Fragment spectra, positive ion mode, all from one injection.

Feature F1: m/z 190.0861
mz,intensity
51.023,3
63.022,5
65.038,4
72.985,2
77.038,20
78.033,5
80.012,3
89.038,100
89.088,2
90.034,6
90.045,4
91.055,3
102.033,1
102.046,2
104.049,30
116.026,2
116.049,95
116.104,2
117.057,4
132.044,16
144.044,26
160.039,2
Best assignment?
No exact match. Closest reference: Methyl indole-3-carboxylate, COC(=O)c1c[nH]c2ccccc12 ([M+H]+ 176.0706), shifted by +14.0157 (+CH2). So [M+H]+ of C11H11NO2. The scaffold is a hypothesis. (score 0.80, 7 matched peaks). Elutes at 295 s.
Peak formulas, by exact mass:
144.044: C9H6NO+ loss of C2H6O
116.049: C8H6N+ loss of C3H6O2
91.055: C7H7+ loss of C4H5NO2
89.038: C7H5+ loss of C4H7NO2
77.038: C6H5+ loss of C5H7NO2
65.038: C5H5+ loss of C6H7NO2
63.022: C5H3+ loss of C6H9NO2

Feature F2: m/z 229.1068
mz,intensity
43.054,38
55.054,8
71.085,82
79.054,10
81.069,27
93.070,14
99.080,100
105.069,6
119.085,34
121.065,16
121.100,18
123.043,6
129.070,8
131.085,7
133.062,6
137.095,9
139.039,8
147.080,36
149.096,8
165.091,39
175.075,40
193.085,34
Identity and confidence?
C11H17O5+; most likely C11H16O5 as [M+H]+. No structure assigned. Elutes at 295 s.
Peak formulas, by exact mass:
193.085: C11H13O3+ loss of 2 H2O
175.075: C11H11O2+ loss of 3 H2O
165.091: C10H13O2+ loss of CH2O2 + H2O
149.096: C10H13O+ loss of CH4O4
147.080: C10H11O+ loss of CH6O4
139.039: C7H7O3+ loss of C4H10O2
137.095: C9H13O+ loss of C2H4O4
131.085: C10H11+ loss of CH6O5
129.070: C10H9+ loss of CH8O5
123.043: C7H7O2+ loss of C4H10O3
121.100: C9H13+ loss of C2H4O5
121.065: C8H9O+ loss of C3H8O4
119.085: C9H11+ loss of C2H6O5
105.069: C8H9+ loss of C3H8O5
99.080: C6H11O+ loss of C5H6O4
93.070: C7H9+ loss of C4H8O5
81.069: C6H9+ loss of C5H8O5
79.054: C6H7+ loss of C5H10O5
71.085: C5H11+ loss of C6H6O5
55.054: C4H7+ loss of C7H10O5
43.054: C3H7+ loss of C8H10O5

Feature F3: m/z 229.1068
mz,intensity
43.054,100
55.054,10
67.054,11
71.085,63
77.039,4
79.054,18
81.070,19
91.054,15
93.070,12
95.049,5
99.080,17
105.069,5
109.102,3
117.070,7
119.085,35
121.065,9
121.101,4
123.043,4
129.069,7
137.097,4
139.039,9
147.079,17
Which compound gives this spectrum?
C11H17O5+; most likely C11H16O5 as [M+H]+. No structure assigned. Elutes at 295 s.
Peak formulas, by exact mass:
147.079: C10H11O+ loss of CH6O4
139.039: C7H7O3+ loss of C4H10O2
129.069: C10H9+ loss of CH8O5
123.043: C7H7O2+ loss of C4H10O3
121.065: C8H9O+ loss of C3H8O4
119.085: C9H11+ loss of C2H6O5
117.070: C9H9+ loss of C2H8O5
105.069: C8H9+ loss of C3H8O5
99.080: C6H11O+ loss of C5H6O4
95.049: C6H7O+ loss of C5H10O4
93.070: C7H9+ loss of C4H8O5
91.054: C7H7+ loss of C4H10O5
81.070: C6H9+ loss of C5H8O5
79.054: C6H7+ loss of C5H10O5
71.085: C5H11+ loss of C6H6O5
67.054: C5H7+ loss of C6H10O5
55.054: C4H7+ loss of C7H10O5
43.054: C3H7+ loss of C8H10O5

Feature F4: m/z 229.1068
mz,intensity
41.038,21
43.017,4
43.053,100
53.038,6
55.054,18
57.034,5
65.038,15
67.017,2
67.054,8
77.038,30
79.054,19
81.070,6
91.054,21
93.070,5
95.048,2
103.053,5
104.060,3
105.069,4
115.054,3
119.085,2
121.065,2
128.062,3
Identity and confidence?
C11H17O5+; most likely C11H16O5 as [M+H]+. No structure assigned. Elutes at 295 s.
Peak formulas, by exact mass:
93.070: C7H9+ loss of C4H8O5
91.054: C7H7+ loss of C4H10O5
81.070: C6H9+ loss of C5H8O5
79.054: C6H7+ loss of C5H10O5
77.038: C6H5+ loss of C5H12O5
67.054: C5H7+ loss of C6H10O5
65.038: C5H5+ loss of C6H12O5
57.034: C3H5O+ loss of C8H12O4
55.054: C4H7+ loss of C7H10O5
53.038: C4H5+ loss of C7H12O5
43.053: C3H7+ loss of C8H10O5
41.038: C3H5+ loss of C8H12O5

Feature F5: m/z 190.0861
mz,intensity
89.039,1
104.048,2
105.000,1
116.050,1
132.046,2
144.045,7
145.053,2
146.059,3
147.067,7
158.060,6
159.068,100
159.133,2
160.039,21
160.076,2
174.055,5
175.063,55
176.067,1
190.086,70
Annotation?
Composition C11H12NO2+; not identified further. Elutes at 296 s.
Peak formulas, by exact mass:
190.086: precursor
175.063: C10H9NO2+•
174.055: C10H8NO2+ loss of CH4
160.039: C9H6NO2+ loss of C2H6
159.068: C10H9NO+•
158.060: C10H8NO+ loss of CH4O
144.045: C9H6NO+ loss of C2H6O

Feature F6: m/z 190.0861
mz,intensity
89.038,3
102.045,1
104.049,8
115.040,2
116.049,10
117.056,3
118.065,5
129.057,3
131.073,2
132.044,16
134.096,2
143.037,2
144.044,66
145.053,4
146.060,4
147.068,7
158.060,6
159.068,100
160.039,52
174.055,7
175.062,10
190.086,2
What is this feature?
Composition C11H12NO2+; not identified further. Elutes at 296 s.
Peak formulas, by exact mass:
190.086: precursor
175.062: C10H9NO2+•
174.055: C10H8NO2+ loss of CH4
160.039: C9H6NO2+ loss of C2H6
159.068: C10H9NO+•
158.060: C10H8NO+ loss of CH4O
146.060: C9H8NO+ loss of C2H4O
144.044: C9H6NO+ loss of C2H6O
132.044: C8H6NO+ loss of C3H6O
118.065: C8H8N+ loss of C3H4O2
116.049: C8H6N+ loss of C3H6O2
104.049: C7H6N+ loss of C4H6O2

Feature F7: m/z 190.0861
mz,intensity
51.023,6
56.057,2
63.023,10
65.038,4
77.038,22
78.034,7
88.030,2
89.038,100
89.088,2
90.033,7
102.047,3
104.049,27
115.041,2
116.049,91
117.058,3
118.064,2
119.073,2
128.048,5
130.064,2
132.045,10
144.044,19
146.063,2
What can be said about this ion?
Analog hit: Ethyl 3-indoleacetate | CCOC(=O)Cc1c[nH]c2ccccc12 | [M+H]+ | delta -14.0157 | -CH2. Likely C11H11NO2, observed as [M+H]+. The formula is firmer than the structure. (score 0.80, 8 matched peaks). Elutes at 296 s.
Peak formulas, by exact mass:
130.064: C9H8N+ loss of C2H4O2
128.048: C9H6N+ loss of C2H6O2
116.049: C8H6N+ loss of C3H6O2
104.049: C7H6N+ loss of C4H6O2
90.033: C6H4N+ loss of C5H8O2
89.038: C7H5+ loss of C4H7NO2
77.038: C6H5+ loss of C5H7NO2
63.023: C5H3+ loss of C6H9NO2
51.023: C4H3+ loss of C7H9NO2

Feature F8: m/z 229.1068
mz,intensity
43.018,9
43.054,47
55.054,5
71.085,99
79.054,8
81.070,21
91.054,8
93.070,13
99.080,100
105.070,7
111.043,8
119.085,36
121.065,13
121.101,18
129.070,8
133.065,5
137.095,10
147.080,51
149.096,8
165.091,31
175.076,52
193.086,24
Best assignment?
C11H17O5+; most likely C11H16O5 as [M+H]+. No structure assigned. Elutes at 296 s.
Peak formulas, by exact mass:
193.086: C11H13O3+ loss of 2 H2O
175.076: C11H11O2+ loss of 3 H2O
165.091: C10H13O2+ loss of CH2O2 + H2O
149.096: C10H13O+ loss of CH4O4
147.080: C10H11O+ loss of CH6O4
137.095: C9H13O+ loss of C2H4O4
133.065: C9H9O+ loss of C2H8O4
129.070: C10H9+ loss of CH8O5
121.101: C9H13+ loss of C2H4O5
121.065: C8H9O+ loss of C3H8O4
119.085: C9H11+ loss of C2H6O5
111.043: C6H7O2+ loss of C5H10O3
105.070: C8H9+ loss of C3H8O5
99.080: C6H11O+ loss of C5H6O4
93.070: C7H9+ loss of C4H8O5
91.054: C7H7+ loss of C4H10O5
81.070: C6H9+ loss of C5H8O5
79.054: C6H7+ loss of C5H10O5
71.085: C5H11+ loss of C6H6O5
55.054: C4H7+ loss of C7H10O5
43.054: C3H7+ loss of C8H10O5
43.018: C2H3O+ loss of C9H14O4

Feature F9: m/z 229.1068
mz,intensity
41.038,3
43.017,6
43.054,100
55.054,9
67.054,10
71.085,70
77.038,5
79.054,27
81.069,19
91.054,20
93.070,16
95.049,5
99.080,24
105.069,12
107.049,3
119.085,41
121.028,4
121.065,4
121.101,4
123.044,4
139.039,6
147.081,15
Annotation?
C11H17O5+; most likely C11H16O5 as [M+H]+. No structure assigned. Elutes at 296 s.
Peak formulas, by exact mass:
147.081: C10H11O+ loss of CH6O4
139.039: C7H7O3+ loss of C4H10O2
123.044: C7H7O2+ loss of C4H10O3
121.065: C8H9O+ loss of C3H8O4
119.085: C9H11+ loss of C2H6O5
105.069: C8H9+ loss of C3H8O5
99.080: C6H11O+ loss of C5H6O4
95.049: C6H7O+ loss of C5H10O4
93.070: C7H9+ loss of C4H8O5
91.054: C7H7+ loss of C4H10O5
81.069: C6H9+ loss of C5H8O5
79.054: C6H7+ loss of C5H10O5
77.038: C6H5+ loss of C5H12O5
71.085: C5H11+ loss of C6H6O5
67.054: C5H7+ loss of C6H10O5
55.054: C4H7+ loss of C7H10O5
43.054: C3H7+ loss of C8H10O5
43.017: C2H3O+ loss of C9H14O4

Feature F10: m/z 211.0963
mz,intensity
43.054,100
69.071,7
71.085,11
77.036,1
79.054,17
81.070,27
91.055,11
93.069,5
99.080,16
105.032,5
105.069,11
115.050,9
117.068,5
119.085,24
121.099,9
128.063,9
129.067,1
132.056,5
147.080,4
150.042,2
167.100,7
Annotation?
C11H15O4+; most likely C11H14O4 as [M+H]+. No structure assigned. Elutes at 297 s.
Chance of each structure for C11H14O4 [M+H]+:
Canadensolide, C=C1C(=O)OC2C(CCCC)OC(=O)C12 (0.07)
7,7-dimethylbicyclo[2.2.1]hept-2-ene-2,3-dicarboxylic acid, CC1(C)C2CCC1C(C(=O)O)=C2C(=O)O (0.03)
2,4,4-trimethylcyclohexa-1,5-diene-1,3-dicarboxylic acid, CC1=C(C(=O)O)C=CC(C)(C)C1C(=O)O (0.03)
not listed (0.87)
Peak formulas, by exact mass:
119.085: C9H11+ loss of C2H4O4
105.069: C8H9+ loss of C3H6O4
99.080: C6H11O+ loss of C5H4O3
93.069: C7H9+ loss of C4H6O4
81.070: C6H9+ loss of C5H6O4
79.054: C6H7+ loss of C5H8O4
71.085: C5H11+ loss of C6H4O4
69.071: C5H9+ loss of C6H6O4
43.054: C3H7+ loss of C8H8O4

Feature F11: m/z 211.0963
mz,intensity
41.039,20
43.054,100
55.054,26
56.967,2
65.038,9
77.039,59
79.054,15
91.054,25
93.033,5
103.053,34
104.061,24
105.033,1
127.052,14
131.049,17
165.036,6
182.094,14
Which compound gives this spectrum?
C11H15O4+; most likely C11H14O4 as [M+H]+. No structure assigned. Elutes at 297 s.
Peak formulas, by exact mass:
182.094: C10H14O3+•
131.049: C9H7O+ loss of C2H8O3
104.061: C8H8+•
103.053: C8H7+ loss of C3H8O4
93.033: C6H5O+ loss of C5H10O3
91.054: C7H7+ loss of C4H8O4
79.054: C6H7+ loss of C5H8O4
77.039: C6H5+ loss of C5H10O4
65.038: C5H5+ loss of C6H10O4
55.054: C4H7+ loss of C7H8O4
43.054: C3H7+ loss of C8H8O4
41.039: C3H5+ loss of C8H10O4

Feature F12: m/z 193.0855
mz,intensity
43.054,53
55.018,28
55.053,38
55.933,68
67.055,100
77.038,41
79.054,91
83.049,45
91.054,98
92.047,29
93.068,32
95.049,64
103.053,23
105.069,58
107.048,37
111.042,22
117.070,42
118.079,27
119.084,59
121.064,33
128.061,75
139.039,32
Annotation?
Composition C11H13O3+; not identified further. Elutes at 297 s.
Peak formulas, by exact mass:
139.039: C7H7O3+ loss of C4H6
128.061: C10H8+•
121.064: C8H9O+ loss of C3H4O2
119.084: C9H11+ loss of C2H2O3
117.070: C9H9+ loss of C2H4O3
105.069: C8H9+ loss of C3H4O3
103.053: C8H7+ loss of C3H6O3
95.049: C6H7O+ loss of C5H6O2
91.054: C7H7+ loss of C4H6O3
83.049: C5H7O+ loss of C6H6O2
79.054: C6H7+ loss of C5H6O3
77.038: C6H5+ loss of C5H8O3
67.055: C5H7+ loss of C6H6O3
55.053: C4H7+ loss of C7H6O3
55.018: C3H3O+ loss of C8H10O2
43.054: C3H7+ loss of C8H6O3

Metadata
Source: Aspergillus section Flavi
Acquired on: Agilent Quadrupole Time-of-Flight LC/MS
This injection: medium: Czapek yeast agar (CYA); time: 7 days; extract: isopropanol:ethyl acetate (1:3) with 1% formic acid; material: agar culture plugs
Data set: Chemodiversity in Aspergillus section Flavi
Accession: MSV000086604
